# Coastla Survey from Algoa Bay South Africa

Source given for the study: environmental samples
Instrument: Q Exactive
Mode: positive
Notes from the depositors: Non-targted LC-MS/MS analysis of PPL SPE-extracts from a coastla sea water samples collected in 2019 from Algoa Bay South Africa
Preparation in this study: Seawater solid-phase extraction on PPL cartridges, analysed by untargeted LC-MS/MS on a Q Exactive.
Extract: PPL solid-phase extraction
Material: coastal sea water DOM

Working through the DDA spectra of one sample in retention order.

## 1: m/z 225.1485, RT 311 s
207.1379(100) [C13H19O2+] 99.0445(83) [C5H7O2+] 85.0290(59) [C4H5O2+] 123.1170(52) [C9H15+] 107.0859(41) [C8H11+] 225.1474(40) [C13H21O3+ (precursor)] 167.1067(36) [C10H15O2+] 109.0651(33) [C7H9O+] 183.1380(31) [C11H19O2+] 149.0961(30) [C10H13O+]
ID: Composition C13H21O3+; not identified further.

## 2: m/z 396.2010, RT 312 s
361.1646(100) [C20H25O6+] 379.1763(71) [C20H27O7+] 343.1541(63) [C20H23O5+] 379.1378(60) 361.1273(51) 315.1592(41) [C19H23O4+] 297.1486(35) [C19H21O3+] 333.1673(31) 333.1355(29) 315.1226(26) [C18H19O5+]
ID: C20H30NO7+; most likely C20H26O7 as [M+NH4]+. No structure assigned.

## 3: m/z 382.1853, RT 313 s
347.1489(100) [C19H23O6+] 365.1596(86) [C19H25O7+] 301.1431(49) [C18H21O4+] 329.1380(47) [C19H21O5+] 319.1539(45) [C18H23O5+] 382.1873(38) [C19H28NO7+ (precursor)] 347.1857(28) 283.1328(27) [C18H19O3+] 329.1752(23) 255.1377(20) [C17H19O2+]
ID: Composition C19H28NO7+; not identified further.

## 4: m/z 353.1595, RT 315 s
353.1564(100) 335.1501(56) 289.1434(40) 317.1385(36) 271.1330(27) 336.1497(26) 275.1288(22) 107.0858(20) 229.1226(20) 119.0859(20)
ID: Not annotated.

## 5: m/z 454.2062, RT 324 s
419.1707(100) [C22H27O8+] 401.1554(52) 373.1647(50) [C21H25O6+] 454.2053(49) [C22H32NO9+ (precursor)] 437.1832(46) 355.1539(41) [C21H23O5+] 391.1761(27) [C21H27O7+] 401.1981(26) 383.1454(24) 313.1440(20) [C19H21O4+]
ID: C22H32NO9+; most likely C22H28O9 as [M+NH4]+. No structure assigned.

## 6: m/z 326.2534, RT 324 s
117.0913(100) [C6H13O2+] 309.2269(45) [C15H33O6+] 175.1329(34) [C9H19O3+] 309.1335(17) 291.1230(12) 263.1280(8) 193.1432(7) [C9H21O4+] 291.1591(7) 245.1175(6) 233.1738(6)
ID: C15H36NO6+; most likely C15H32O6 as [M+NH4]+. No structure assigned.

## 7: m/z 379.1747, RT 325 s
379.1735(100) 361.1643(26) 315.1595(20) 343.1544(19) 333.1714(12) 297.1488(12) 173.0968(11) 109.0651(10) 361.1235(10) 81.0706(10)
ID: Not annotated.

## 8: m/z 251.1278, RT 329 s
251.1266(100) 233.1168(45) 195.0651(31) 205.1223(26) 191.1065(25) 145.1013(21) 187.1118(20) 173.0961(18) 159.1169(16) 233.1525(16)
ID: Not annotated.

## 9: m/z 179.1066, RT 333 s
179.1064(100) [C11H15O2+ (precursor)] 119.0857(90) [C9H11+] 161.0961(32) [C11H13O+] 121.0649(26) [C8H9O+] 91.0547(24) [C7H7+] 133.1012(13) 162.0497(8) 105.0703(7) [C8H9+] 133.0651(6) [C9H9O+] 137.0963(6) [C9H13O+]
ID: Composition C11H15O2+; not identified further.

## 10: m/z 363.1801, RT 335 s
363.1817(100) [C20H27O6+ (precursor)] 345.1709(28) [C20H25O5+] 299.1642(20) [C19H23O3+] 327.1596(19) [C20H23O4+] 345.1335(14) 317.1394(13) [C18H21O5+] 281.1534(11) [C19H21O2+] 285.1491(11) [C18H21O3+] 173.0961(11) [C12H13O+] 317.1763(10) [C19H25O4+]
ID: Composition C20H27O6+; not identified further.

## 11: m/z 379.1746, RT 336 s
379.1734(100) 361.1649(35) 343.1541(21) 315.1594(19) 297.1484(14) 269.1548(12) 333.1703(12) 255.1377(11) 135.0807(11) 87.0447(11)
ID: Not annotated.

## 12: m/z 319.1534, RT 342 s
319.1535(100) [C18H23O5+ (precursor)] 301.1445(28) [C18H21O4+] 273.1491(24) [C17H21O3+] 255.1372(19) 213.1278(17) [C15H17O+] 259.1336(16) [C16H19O3+] 171.1170(14) [C13H15+] 301.1803(13) 227.1425(11) 173.0958(11) [C12H13O+]
ID: Composition C18H23O5+; not identified further.

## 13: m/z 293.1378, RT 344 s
293.1377(100) [C16H21O5+ (precursor)] 275.1289(33) [C16H19O4+] 229.1223(20) [C15H17O2+] 247.1328(18) [C15H19O3+] 123.0443(17) [C7H7O2+] 233.1162(15) 154.0990(15) 139.0389(15) [C7H7O3+] 275.1648(14) 257.1165(13)
ID: Composition C16H21O5+; not identified further.

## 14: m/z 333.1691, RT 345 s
333.1696(100) [C19H25O5+ (precursor)] 315.1589(56) [C19H23O4+] 163.0733(15) 287.1646(14) [C18H23O3+] 269.1536(14) [C18H21O2+] 315.1240(10) 273.1494(9) [C17H21O3+] 255.1355(9) 297.1487(9) [C19H21O3+] 227.1429(9) [C16H19O+]
ID: Composition C19H25O5+; not identified further.

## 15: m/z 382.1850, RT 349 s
347.1493(100) [C19H23O6+] 365.1598(88) [C19H25O7+] 329.1387(45) [C19H21O5+] 319.1545(42) [C18H23O5+] 301.1438(41) [C18H21O4+] 347.1863(32) 382.1868(31) [C19H28NO7+ (precursor)] 329.1755(30) 283.1330(21) [C18H19O3+] 255.1375(18)
ID: C19H28NO7+; most likely C19H24O7 as [M+NH4]+. No structure assigned.

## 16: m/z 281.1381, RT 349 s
281.1379(100) [C15H21O5+ (precursor)] 263.1282(56) [C15H19O4+] 235.1323(47) 221.1167(40) 217.1224(39) [C14H17O2+] 203.1066(36) [C13H15O2+] 175.1118(29) [C12H15O+] 263.1646(27) 177.0910(26) [C11H13O2+] 245.1167(24)
ID: Composition C15H21O5+; not identified further.

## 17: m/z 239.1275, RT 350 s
239.1266(100) [C13H19O4+ (precursor)] 179.1066(75) [C11H15O2+] 221.1171(70) [C13H17O3+] 193.1224(62) [C12H17O2+] 161.0961(46) [C11H13O+] 85.0289(45) 107.0859(42) [C8H11+] 137.0961(41) [C9H13O+] 133.1013(37) 125.0962(36)
ID: Level 3: related to the [M+H-H2O]+ ion of artemisinin, CC1CCC2C(C)C(=O)OC3OC4(C)CCC1C32OO4, with -C2H2 (-26.0157 Da). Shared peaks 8, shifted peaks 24. That gives C13H19O4+. The formula is firmer than the structure.

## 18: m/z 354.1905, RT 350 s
319.1538(100) [C18H23O5+] 337.1645(81) [C18H25O6+] 301.1432(46) [C18H21O4+] 273.1483(36) [C17H21O3+] 291.1588(33) [C17H23O4+] 337.1269(27) 354.1949(26) [C18H28NO6+ (precursor)] 245.1536(20) [C16H21O2+] 245.1173(17) [C15H17O3+] 255.1383(17) [C17H19O2+]
ID: Composition C18H28NO6+; not identified further.

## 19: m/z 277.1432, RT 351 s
277.1436(100) [C16H21O4+ (precursor)] 259.1340(38) [C16H19O3+] 231.1374(28) 217.1218(27) [C14H17O2+] 213.1270(19) [C15H17O+] 171.1169(17) [C13H15+] 219.1010(16) 199.1118(16) [C14H15O+] 175.1116(15) [C12H15O+] 157.1010(15) [C12H13+]
ID: Composition C16H21O4+; not identified further.

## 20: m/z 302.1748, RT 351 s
135.0805(100) [C9H11O+] 302.1754(53) [C18H24NO3+ (precursor)] 267.1381(11) [C18H19O2+] 107.0495(10) [C7H7O+] 168.1019(2)
ID: Composition C18H24NO3+; not identified further.

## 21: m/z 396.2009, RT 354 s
361.1646(100) [C20H25O6+] 343.1539(66) [C20H23O5+] 379.1756(65) [C20H27O7+] 315.1591(64) [C19H23O4+] 333.1696(40) [C19H25O5+] 396.2044(34) [C20H30NO7+ (precursor)] 361.1268(34) 379.1371(32) 297.1486(32) [C19H21O3+] 269.1538(29) [C18H21O2+]
ID: C20H30NO7+; most likely C20H26O7 as [M+NH4]+. No structure assigned.

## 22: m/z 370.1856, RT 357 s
335.1486(100) [C18H23O6+] 353.1591(64) [C18H25O7+] 317.1383(52) [C18H21O5+] 289.1436(50) [C17H21O4+] 307.1539(42) [C17H23O5+] 335.1855(37) 317.1748(29) 271.1333(21) [C17H19O3+] 275.1281(21) [C16H19O4+] 243.1377(21) [C16H19O2+]
ID: C18H28NO7+; most likely C18H24O7 as [M+NH4]+. No structure assigned.

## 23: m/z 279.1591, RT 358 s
279.1589(100) [C16H23O4+ (precursor)] 219.1377(86) [C14H19O2+] 261.1489(44) [C16H21O3+] 261.1126(25) 159.1167(22) [C12H15+] 233.1164(21) 233.1532(20) [C15H21O2+] 215.1426(20) [C15H19O+] 173.0961(20) [C12H13O+] 243.1375(18)
ID: C16H23O4+; most likely C16H22O4 as [M+H]+. No structure assigned.

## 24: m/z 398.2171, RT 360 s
131.0704(100) [C6H11O3+] 363.1821(63) [C20H27O6+] 363.1439(62) 345.1712(54) [C20H25O5+] 381.1548(48) 317.1394(34) [C18H21O5+] 335.1498(33) [C18H23O6+] 317.1759(33) [C19H25O4+] 299.1655(30) [C19H23O3+] 327.1604(29) [C20H23O4+]
ID: C20H32NO7+; most likely C20H28O7 as [M+NH4]+. No structure assigned.

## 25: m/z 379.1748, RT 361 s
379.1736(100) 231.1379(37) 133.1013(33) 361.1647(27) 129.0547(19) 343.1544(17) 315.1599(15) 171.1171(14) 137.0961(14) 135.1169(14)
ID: Unassigned.

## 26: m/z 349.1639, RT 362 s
349.1635(100) [C19H25O6+ (precursor)] 331.1544(28) [C19H23O5+] 285.1493(19) [C18H21O3+] 303.1599(16) [C18H23O4+] 331.1915(14) 313.1433(13) [C19H21O4+] 313.1804(11) 157.1010(10) [C12H13+] 145.1014(10) 107.0861(10) [C8H11+]
ID: Composition C19H25O6+; not identified further.

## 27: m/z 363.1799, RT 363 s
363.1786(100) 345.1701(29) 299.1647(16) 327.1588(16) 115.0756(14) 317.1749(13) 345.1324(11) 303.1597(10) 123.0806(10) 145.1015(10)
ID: Unassigned.

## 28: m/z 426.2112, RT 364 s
391.1767(100) [C21H27O7+] 345.1708(66) [C20H25O5+] 373.1657(58) [C21H25O6+] 409.1919(42) 327.1599(39) [C20H23O4+] 385.1645(33) 363.1817(33) [C20H27O6+] 391.1364(31) 96.0811(30) 355.1549(27) [C21H23O5+]
ID: Composition C21H32NO8+; not identified further.

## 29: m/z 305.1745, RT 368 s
305.1753(100) [C18H25O4+ (precursor)] 287.1647(47) [C18H23O3+] 247.1328(30) [C15H19O3+] 137.0596(23) [C8H9O2+] 287.1292(22) 259.1319(21) 260.1035(20) 245.1531(19) 227.1432(19) [C16H19O+] 135.0807(19) [C9H11O+]
ID: Composition C18H25O4+; not identified further.

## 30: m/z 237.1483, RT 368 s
237.1484(100) [C14H21O3+ (precursor)] 159.1169(26) [C12H15+] 181.0859(13) [C10H13O3+] 219.1379(12) [C14H19O2+] 177.1273(10) [C12H17O+] 163.0754(9) [C10H11O2+] 135.0806(7) [C9H11O+] 131.0856(6) [C10H11+] 121.0650(6) [C8H9O+] 109.0652(5) [C7H9O+]
ID: C14H21O3+; most likely C14H20O3 as [M+H]+. No structure assigned.
